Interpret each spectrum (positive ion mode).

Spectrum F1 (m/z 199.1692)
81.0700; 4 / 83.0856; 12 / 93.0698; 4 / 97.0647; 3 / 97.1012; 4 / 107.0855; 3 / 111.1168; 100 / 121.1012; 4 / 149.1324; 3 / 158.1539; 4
Composition C12H23O2+; not identified further. (p = 1.00). tR 5.7 min.
Peak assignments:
  121.1012 C9H13+
  111.1168 C8H15+
  93.0698 C7H9+
  83.0856 C6H11+

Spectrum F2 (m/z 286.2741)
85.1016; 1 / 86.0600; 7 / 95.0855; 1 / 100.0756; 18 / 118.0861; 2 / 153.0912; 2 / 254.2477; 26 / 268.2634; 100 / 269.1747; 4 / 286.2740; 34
Likely formula C17H35NO2 ([M+H]+, ion C17H36NO2+). (p = 0.87). tR 5.5 min.
Peak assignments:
  286.2740 C17H36NO2+ (precursor)
  268.2634 C17H34NO+
  254.2477 C16H32NO+
  100.0756 C5H10NO+
  86.0600 C4H8NO+

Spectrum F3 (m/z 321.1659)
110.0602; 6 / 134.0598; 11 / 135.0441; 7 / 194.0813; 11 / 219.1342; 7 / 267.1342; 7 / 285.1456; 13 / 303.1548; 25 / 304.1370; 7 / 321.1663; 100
Likely formula C13H24N2O7 ([M+H]+, ion C13H25N2O7+). (p = 0.93). tR 0.9 min.
Peak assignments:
  321.1663 C13H25N2O7+ (precursor)
  303.1548 C13H23N2O6+
  267.1342 C13H19N2O4+
  219.1342 C9H19N2O4+
  194.0813 C10H12NO3+
  135.0441 C8H7O2+
  134.0598 C8H8NO+
  110.0602 C6H8NO+

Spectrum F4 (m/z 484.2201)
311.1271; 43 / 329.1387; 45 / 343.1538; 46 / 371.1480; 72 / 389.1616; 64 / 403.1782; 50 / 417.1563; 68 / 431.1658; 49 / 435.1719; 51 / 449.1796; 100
Likely formula C23H30O10 ([M+NH4]+, ion C23H34NO10+). (p = 0.97). tR 4.3 min.
Peak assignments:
  449.1796 C23H29O9+
  371.1480 C21H23O6+
  343.1538 C20H23O5+

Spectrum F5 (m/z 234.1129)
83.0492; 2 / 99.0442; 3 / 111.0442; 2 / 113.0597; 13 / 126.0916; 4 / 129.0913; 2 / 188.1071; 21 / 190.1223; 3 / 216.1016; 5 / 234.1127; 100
Composition C13H16NO3+; not identified further. (p = 1.00). tR 2.0 min.
Peak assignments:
  234.1127 C13H16NO3+ (precursor)
  216.1016 C13H14NO2+
  190.1223 C12H16NO+
  188.1071 C12H14NO+
  129.0913 C7H13O2+
  126.0916 C7H12NO+
  113.0597 C6H9O2+
  111.0442 C6H7O2+
  99.0442 C5H7O2+
  83.0492 C5H7O+

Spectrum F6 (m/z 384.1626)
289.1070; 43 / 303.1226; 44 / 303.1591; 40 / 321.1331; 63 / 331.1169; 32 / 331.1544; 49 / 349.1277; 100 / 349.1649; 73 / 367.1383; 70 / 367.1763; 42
Not annotated. tR 3.8 min.

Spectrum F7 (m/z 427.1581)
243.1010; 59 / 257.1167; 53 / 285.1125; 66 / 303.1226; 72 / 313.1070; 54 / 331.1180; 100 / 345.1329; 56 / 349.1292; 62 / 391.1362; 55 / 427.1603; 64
Likely formula C20H26O10 ([M+H]+, ion C20H27O10+). (p = 0.96). tR 3.6 min.
Peak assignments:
  427.1603 C20H27O10+ (precursor)
  349.1292 C18H21O7+
  345.1329 C19H21O6+
  331.1180 C18H19O6+
  313.1070 C18H17O5+
  303.1226 C17H19O5+
  285.1125 C17H17O4+
  257.1167 C16H17O3+
  243.1010 C15H15O3+

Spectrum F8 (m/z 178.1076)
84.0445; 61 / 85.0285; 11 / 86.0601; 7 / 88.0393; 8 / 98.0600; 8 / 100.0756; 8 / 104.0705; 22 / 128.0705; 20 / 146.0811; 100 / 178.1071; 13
Likely formula C7H15NO4 ([M+H]+, ion C7H16NO4+). (p = 0.94). tR 0.8 min.
Peak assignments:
  178.1071 C7H16NO4+ (precursor)
  146.0811 C6H12NO3+
  128.0705 C6H10NO2+
  104.0705 C4H10NO2+
  100.0756 C5H10NO+
  98.0600 C5H8NO+
  88.0393 C3H6NO2+
  86.0601 C4H8NO+
  85.0285 C4H5O2+
  84.0445 C4H6NO+

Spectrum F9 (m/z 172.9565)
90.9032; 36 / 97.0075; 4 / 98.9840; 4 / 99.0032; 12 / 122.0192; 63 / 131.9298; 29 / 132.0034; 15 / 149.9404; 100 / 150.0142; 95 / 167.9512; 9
Unknown. tR 0.6 min.

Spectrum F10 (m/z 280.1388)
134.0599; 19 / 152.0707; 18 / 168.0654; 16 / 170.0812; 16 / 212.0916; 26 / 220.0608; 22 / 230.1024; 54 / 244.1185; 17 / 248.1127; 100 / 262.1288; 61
Likely formula C11H21NO7 ([M+H]+, ion C11H22NO7+). Likely class: Organooxygen compounds. (p = 0.95). tR 0.9 min.
Peak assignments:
  262.1288 C11H20NO6+
  248.1127 C10H18NO6+
  244.1185 C11H18NO5+
  230.1024 C10H16NO5+
  212.0916 C10H14NO4+
  170.0812 C8H12NO3+
  168.0654 C8H10NO3+
  152.0707 C8H10NO2+
  134.0599 C8H8NO+

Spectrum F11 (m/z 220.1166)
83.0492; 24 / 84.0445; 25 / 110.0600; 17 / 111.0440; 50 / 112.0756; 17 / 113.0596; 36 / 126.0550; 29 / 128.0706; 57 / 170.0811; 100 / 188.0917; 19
Likely formula C9H17NO5 ([M+H]+, ion C9H18NO5+). (p = 0.97). tR 1.6 min.
Peak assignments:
  188.0917 C8H14NO4+
  170.0811 C8H12NO3+
  128.0706 C6H10NO2+
  126.0550 C6H8NO2+
  113.0596 C6H9O2+
  112.0756 C6H10NO+
  111.0440 C6H7O2+
  110.0600 C6H8NO+
  84.0445 C4H6NO+
  83.0492 C5H7O+

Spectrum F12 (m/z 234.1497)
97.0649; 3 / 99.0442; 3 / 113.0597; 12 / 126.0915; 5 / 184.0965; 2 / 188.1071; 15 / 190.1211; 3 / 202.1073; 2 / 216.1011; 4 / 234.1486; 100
Composition C14H20NO2+; not identified further. (p = 0.99). tR 2.0 min.
Peak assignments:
  234.1486 C14H20NO2+ (precursor)
  188.1071 C12H14NO+
  126.0915 C7H12NO+
  113.0597 C6H9O2+
  99.0442 C5H7O2+
  97.0649 C6H9O+

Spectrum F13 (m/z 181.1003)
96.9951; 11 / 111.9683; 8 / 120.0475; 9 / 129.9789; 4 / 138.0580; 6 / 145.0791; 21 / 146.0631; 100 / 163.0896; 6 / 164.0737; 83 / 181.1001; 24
Likely formula C6H16N2O2S ([M+H]+, ion C6H17N2O2S+). (p = 0.77). tR 0.6 min.
Peak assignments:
  181.1001 C6H17N2O2S+ (precursor)
  164.0737 C6H14NO2S+
  163.0896 C6H15N2OS+
  146.0631 C6H12NOS+
  145.0791 C6H13N2S+
  138.0580 C4H12NO2S+
  120.0475 C4H10NOS+

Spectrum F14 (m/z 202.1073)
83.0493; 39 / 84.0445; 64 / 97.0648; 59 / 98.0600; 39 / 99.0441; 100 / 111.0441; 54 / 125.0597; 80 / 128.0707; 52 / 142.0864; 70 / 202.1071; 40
Composition C9H16NO4+; not identified further. (p = 1.00). tR 1.3 min.
Peak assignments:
  202.1071 C9H16NO4+ (precursor)
  142.0864 C7H12NO2+
  128.0707 C6H10NO2+
  125.0597 C7H9O2+
  111.0441 C6H7O2+
  99.0441 C5H7O2+
  98.0600 C5H8NO+
  97.0648 C6H9O+
  84.0445 C4H6NO+
  83.0493 C5H7O+

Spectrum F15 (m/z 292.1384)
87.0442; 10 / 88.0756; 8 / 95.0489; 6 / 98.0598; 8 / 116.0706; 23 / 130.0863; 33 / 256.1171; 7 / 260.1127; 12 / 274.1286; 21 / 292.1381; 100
Composition C12H22NO7+; not identified further. (p = 0.99). tR 0.9 min.
Peak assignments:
  292.1381 C12H22NO7+ (precursor)
  274.1286 C12H20NO6+
  260.1127 C11H18NO6+
  256.1171 C12H18NO5+
  130.0863 C6H12NO2+
  116.0706 C5H10NO2+
  98.0598 C5H8NO+
  95.0489 C6H7O+
  88.0756 C4H10NO+
  87.0442 C4H7O2+

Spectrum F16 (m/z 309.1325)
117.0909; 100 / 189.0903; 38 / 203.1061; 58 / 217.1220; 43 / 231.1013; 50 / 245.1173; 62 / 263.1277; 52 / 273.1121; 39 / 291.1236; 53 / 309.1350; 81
Likely formula C16H20O6 ([M+H]+, ion C16H21O6+). (p = 0.92). tR 3.9 min.
Peak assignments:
  309.1350 C16H21O6+ (precursor)
  291.1236 C16H19O5+
  273.1121 C16H17O4+
  263.1277 C15H19O4+
  245.1173 C15H17O3+
  231.1013 C14H15O3+
  217.1220 C14H17O2+
  203.1061 C13H15O2+
  189.0903 C12H13O2+
  117.0909 C6H13O2+

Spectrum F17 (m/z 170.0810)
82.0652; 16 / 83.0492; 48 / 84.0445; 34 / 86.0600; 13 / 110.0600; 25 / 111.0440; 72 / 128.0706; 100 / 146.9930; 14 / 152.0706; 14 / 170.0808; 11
Composition C8H12NO3+; not identified further. (p = 1.00). tR 0.8 min.
Peak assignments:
  170.0808 C8H12NO3+ (precursor)
  152.0706 C8H10NO2+
  128.0706 C6H10NO2+
  111.0440 C6H7O2+
  110.0600 C6H8NO+
  86.0600 C4H8NO+
  84.0445 C4H6NO+
  83.0492 C5H7O+
  82.0652 C5H8N+

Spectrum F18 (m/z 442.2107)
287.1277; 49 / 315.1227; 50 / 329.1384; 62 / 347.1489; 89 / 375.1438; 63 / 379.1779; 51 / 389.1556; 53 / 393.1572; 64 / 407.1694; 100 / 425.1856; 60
Unknown. tR 4.5 min.

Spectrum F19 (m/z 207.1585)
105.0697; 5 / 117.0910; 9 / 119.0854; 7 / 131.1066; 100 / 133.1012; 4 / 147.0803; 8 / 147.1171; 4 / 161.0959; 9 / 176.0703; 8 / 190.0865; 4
Likely formula C10H22O4 ([M+H]+, ion C10H23O4+). Likely class: Organooxygen compounds. (p = 0.96). tR 3.4 min.
Peak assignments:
  131.1066 C7H15O2+
  119.0854 C9H11+
  117.0910 C6H13O2+
  105.0697 C8H9+

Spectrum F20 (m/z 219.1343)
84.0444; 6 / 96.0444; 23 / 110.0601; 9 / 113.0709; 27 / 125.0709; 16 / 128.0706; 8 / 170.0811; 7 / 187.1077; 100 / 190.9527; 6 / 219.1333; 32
Composition C9H19N2O4+; not identified further. (p = 1.00). tR 0.9 min.
Peak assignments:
  219.1333 C9H19N2O4+ (precursor)
  187.1077 C8H15N2O3+
  170.0811 C8H12NO3+
  128.0706 C6H10NO2+
  125.0709 C6H9N2O+
  113.0709 C5H9N2O+
  110.0601 C6H8NO+
  96.0444 C5H6NO+
  84.0444 C4H6NO+

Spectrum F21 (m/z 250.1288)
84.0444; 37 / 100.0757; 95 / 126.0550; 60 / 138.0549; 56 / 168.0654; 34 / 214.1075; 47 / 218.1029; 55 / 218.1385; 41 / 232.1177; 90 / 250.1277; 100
Likely formula C10H19NO6 ([M+H]+, ion C10H20NO6+). (p = 0.84). tR 0.9 min.
Peak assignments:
  250.1277 C10H20NO6+ (precursor)
  232.1177 C10H18NO5+
  218.1029 C9H16NO5+
  214.1075 C10H16NO4+
  168.0654 C8H10NO3+
  138.0549 C7H8NO2+
  126.0550 C6H8NO2+
  100.0757 C5H10NO+
  84.0444 C4H6NO+

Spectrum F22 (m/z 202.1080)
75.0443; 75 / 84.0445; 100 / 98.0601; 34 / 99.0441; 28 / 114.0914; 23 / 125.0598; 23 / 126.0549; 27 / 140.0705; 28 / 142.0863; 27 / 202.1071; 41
Composition C9H16NO4+; not identified further. (p = 1.00). tR 1.6 min.
Peak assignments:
  202.1071 C9H16NO4+ (precursor)
  142.0863 C7H12NO2+
  140.0705 C7H10NO2+
  126.0549 C6H8NO2+
  125.0598 C7H9O2+
  114.0914 C6H12NO+
  99.0441 C5H7O2+
  98.0601 C5H8NO+
  84.0445 C4H6NO+
  75.0443 C3H7O2+

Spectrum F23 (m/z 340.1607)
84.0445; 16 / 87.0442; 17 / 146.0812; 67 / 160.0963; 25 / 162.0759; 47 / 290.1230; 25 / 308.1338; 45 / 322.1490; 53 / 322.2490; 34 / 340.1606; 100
Likely formula C13H25NO9 ([M+H]+, ion C13H26NO9+). (p = 0.94). tR 0.9 min.
Possible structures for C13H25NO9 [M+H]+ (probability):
  Camiglibose, COC1OC(CN2CC(O)C(O)C(O)C2CO)C(O)C(O)C1O, p=0.20
  OCC1NC(CC2OC(CO)C(O)C(O)C2O)C(O)C(O)C1O, p=0.03
  other, p=0.77
Peak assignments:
  340.1606 C13H26NO9+ (precursor)
  322.1490 C13H24NO8+
  308.1338 C12H22NO8+
  290.1230 C12H20NO7+
  162.0759 C6H12NO4+
  160.0963 C7H14NO3+
  146.0812 C6H12NO3+
  87.0442 C4H7O2+
  84.0445 C4H6NO+

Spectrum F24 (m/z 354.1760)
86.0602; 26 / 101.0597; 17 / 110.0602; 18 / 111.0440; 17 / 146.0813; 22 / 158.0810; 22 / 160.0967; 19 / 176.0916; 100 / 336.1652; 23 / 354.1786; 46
Composition C14H28NO9+; not identified further. Likely class: Organooxygen compounds. (p = 0.97). tR 0.9 min.
Peak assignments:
  354.1786 C14H28NO9+ (precursor)
  336.1652 C14H26NO8+
  176.0916 C7H14NO4+
  160.0967 C7H14NO3+
  158.0810 C7H12NO3+
  146.0813 C6H12NO3+
  111.0440 C6H7O2+
  110.0602 C6H8NO+
  101.0597 C5H9O2+
  86.0602 C4H8NO+

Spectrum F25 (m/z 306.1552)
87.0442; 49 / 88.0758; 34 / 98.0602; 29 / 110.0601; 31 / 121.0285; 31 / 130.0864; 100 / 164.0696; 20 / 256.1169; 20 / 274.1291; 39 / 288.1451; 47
Composition C13H24NO7+; not identified further. (p = 0.99). tR 1.0 min.
Peak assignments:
  288.1451 C13H22NO6+
  274.1291 C12H20NO6+
  164.0696 C9H10NO2+
  130.0864 C6H12NO2+
  121.0285 C7H5O2+
  110.0601 C6H8NO+
  98.0602 C5H8NO+
  88.0758 C4H10NO+
  87.0442 C4H7O2+

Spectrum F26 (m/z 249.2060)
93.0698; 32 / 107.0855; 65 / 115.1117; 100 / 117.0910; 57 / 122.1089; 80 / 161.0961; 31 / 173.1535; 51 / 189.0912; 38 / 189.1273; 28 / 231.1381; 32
Likely formula C13H28O4 ([M+H]+, ion C13H29O4+). Likely class: Organooxygen compounds. (p = 0.95). tR 5.2 min.
Peak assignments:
  173.1535 C10H21O2+
  117.0910 C6H13O2+
  115.1117 C7H15O+
  107.0855 C8H11+
  93.0698 C7H9+

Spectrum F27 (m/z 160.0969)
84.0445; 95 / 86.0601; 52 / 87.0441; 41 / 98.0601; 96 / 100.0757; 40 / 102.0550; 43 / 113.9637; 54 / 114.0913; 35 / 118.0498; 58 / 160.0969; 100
Composition C7H14NO3+; not identified further. Possibly formed in the source. (p = 0.99) May be an in-source fragment of F23. tR 0.9 min.
Peak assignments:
  160.0969 C7H14NO3+ (precursor)
  118.0498 C4H8NO3+
  114.0913 C6H12NO+
  102.0550 C4H8NO2+
  100.0757 C5H10NO+
  98.0601 C5H8NO+
  87.0441 C4H7O2+
  86.0601 C4H8NO+
  84.0445 C4H6NO+

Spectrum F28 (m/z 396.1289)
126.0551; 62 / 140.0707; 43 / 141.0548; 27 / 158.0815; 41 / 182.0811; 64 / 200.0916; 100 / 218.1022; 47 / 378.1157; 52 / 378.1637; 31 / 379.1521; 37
Composition C18H22NO9+; not identified further. (p = 0.98). tR 2.3 min.
Peak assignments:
  218.1022 C9H16NO5+
  200.0916 C9H14NO4+
  182.0811 C9H12NO3+
  158.0815 C7H12NO3+
  141.0548 C7H9O3+
  140.0707 C7H10NO2+
  126.0551 C6H8NO2+

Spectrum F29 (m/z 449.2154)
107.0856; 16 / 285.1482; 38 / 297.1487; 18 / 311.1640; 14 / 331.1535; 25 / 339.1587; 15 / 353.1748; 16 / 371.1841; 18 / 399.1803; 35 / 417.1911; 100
Likely formula C24H32O8 ([M+H]+, ion C24H33O8+). (p = 0.92). tR 5.5 min.
Peak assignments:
  417.1911 C23H29O7+
  399.1803 C23H27O6+
  371.1841 C22H27O5+
  353.1748 C22H25O4+
  339.1587 C21H23O4+
  331.1535 C19H23O5+
  311.1640 C20H23O3+
  297.1487 C19H21O3+
  285.1482 C18H21O3+
  107.0856 C8H11+

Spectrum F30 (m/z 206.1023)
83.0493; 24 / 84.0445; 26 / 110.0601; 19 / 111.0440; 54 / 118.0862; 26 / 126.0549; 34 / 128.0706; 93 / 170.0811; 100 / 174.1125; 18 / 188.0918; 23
Likely formula C8H15NO5 ([M+H]+, ion C8H16NO5+). (p = 0.95). tR 0.8 min.
Peak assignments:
  188.0918 C8H14NO4+
  170.0811 C8H12NO3+
  128.0706 C6H10NO2+
  126.0549 C6H8NO2+
  118.0862 C5H12NO2+
  111.0440 C6H7O2+
  110.0601 C6H8NO+
  84.0445 C4H6NO+
  83.0493 C5H7O+

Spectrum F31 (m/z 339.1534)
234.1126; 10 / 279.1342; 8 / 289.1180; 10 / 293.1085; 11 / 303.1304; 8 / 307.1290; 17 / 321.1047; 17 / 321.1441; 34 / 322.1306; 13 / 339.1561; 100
Composition C16H23N2O6+; not identified further. (p = 0.94). tR 2.6 min.
Possible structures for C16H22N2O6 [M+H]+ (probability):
  Pyriferine b, C=C1CCC(OC)C(=O)C1=C(O)C1(C)NC(=O)CCC(N)C(=O)O1, p=0.13
  other, p=0.87
Peak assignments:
  339.1561 C16H23N2O6+ (precursor)
  321.1441 C16H21N2O5+
  307.1290 C15H19N2O5+
  289.1180 C15H17N2O4+
  279.1342 C14H19N2O4+
  234.1126 C13H16NO3+

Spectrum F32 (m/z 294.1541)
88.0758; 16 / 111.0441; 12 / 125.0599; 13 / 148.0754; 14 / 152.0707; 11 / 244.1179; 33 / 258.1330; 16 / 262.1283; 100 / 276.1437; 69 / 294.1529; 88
Likely formula C12H23NO7 ([M+H]+, ion C12H24NO7+). (p = 0.97). tR 0.7 min.
Peak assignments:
  294.1529 C12H24NO7+ (precursor)
  276.1437 C12H22NO6+
  262.1283 C11H20NO6+
  258.1330 C12H20NO5+
  244.1179 C11H18NO5+
  152.0707 C8H10NO2+
  148.0754 C9H10NO+
  125.0599 C7H9O2+
  111.0441 C6H7O2+
  88.0758 C4H10NO+

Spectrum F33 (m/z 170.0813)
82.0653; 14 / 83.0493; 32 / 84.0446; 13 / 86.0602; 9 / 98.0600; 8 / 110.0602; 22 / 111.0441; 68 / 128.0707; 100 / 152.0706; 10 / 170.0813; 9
Composition C8H12NO3+; not identified further. Possibly formed in the source. (p = 1.00). tR 1.3 min.
Peak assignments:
  170.0813 C8H12NO3+ (precursor)
  152.0706 C8H10NO2+
  128.0707 C6H10NO2+
  111.0441 C6H7O2+
  110.0602 C6H8NO+
  98.0600 C5H8NO+
  86.0602 C4H8NO+
  84.0446 C4H6NO+
  83.0493 C5H7O+
  82.0653 C5H8N+

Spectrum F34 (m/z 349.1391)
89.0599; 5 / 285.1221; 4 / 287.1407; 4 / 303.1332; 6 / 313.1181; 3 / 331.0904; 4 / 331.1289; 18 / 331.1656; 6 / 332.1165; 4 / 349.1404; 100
Composition C17H21N2O6+; not identified further. (p = 0.95). tR 2.1 min.
Peak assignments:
  349.1404 C17H21N2O6+ (precursor)
  331.1289 C17H19N2O5+
  313.1181 C17H17N2O4+
  303.1332 C16H19N2O4+
  89.0599 C4H9O2+

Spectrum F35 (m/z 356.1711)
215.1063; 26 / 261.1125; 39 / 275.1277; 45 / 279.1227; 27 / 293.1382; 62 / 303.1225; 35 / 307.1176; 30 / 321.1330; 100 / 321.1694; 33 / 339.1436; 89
Composition C17H26NO7+; not identified further. (p = 1.00). tR 3.9 min.
Peak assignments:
  339.1436 C17H23O7+
  321.1330 C17H21O6+
  307.1176 C16H19O6+
  303.1225 C17H19O5+
  293.1382 C16H21O5+
  279.1227 C15H19O5+
  275.1277 C16H19O4+
  261.1125 C15H17O4+
  215.1063 C14H15O2+

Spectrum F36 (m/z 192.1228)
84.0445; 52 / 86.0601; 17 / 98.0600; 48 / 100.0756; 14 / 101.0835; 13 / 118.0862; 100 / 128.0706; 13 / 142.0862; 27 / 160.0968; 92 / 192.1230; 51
Composition C8H18NO4+; not identified further. Likely class: Organooxygen compounds. (p = 1.00). tR 0.9 min.
Peak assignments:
  192.1230 C8H18NO4+ (precursor)
  160.0968 C7H14NO3+
  142.0862 C7H12NO2+
  128.0706 C6H10NO2+
  118.0862 C5H12NO2+
  100.0756 C5H10NO+
  98.0600 C5H8NO+
  86.0601 C4H8NO+
  84.0445 C4H6NO+

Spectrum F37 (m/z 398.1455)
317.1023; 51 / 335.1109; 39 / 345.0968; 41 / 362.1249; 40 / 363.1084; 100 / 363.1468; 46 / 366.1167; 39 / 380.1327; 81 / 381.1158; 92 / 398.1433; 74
Composition C18H24NO9+; not identified further. (p = 1.00). tR 2.6 min.
Peak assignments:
  398.1433 C18H24NO9+ (precursor)
  380.1327 C18H22NO8+
  363.1084 C18H19O8+
  345.0968 C18H17O7+
  317.1023 C17H17O6+

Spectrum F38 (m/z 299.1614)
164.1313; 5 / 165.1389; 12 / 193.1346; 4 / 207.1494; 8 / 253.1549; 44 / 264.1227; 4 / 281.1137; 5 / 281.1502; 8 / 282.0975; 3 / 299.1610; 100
Composition C14H23N2O5+; not identified further. (p = 0.99). tR 2.2 min.
Peak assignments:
  299.1610 C14H23N2O5+ (precursor)
  281.1502 C14H21N2O4+
  264.1227 C14H18NO4+
  253.1549 C13H21N2O3+
  207.1494 C12H19N2O+
  165.1389 C10H17N2+
  164.1313 C10H16N2+•

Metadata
Source given for the study: environmental samples
Acquired on: Q Exactive
Extract: solid phase extraction (PPL), methanol
Material: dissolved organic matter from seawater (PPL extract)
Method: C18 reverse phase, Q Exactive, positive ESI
Dataset: Lab ETNP 2017 and 2018
MassIVE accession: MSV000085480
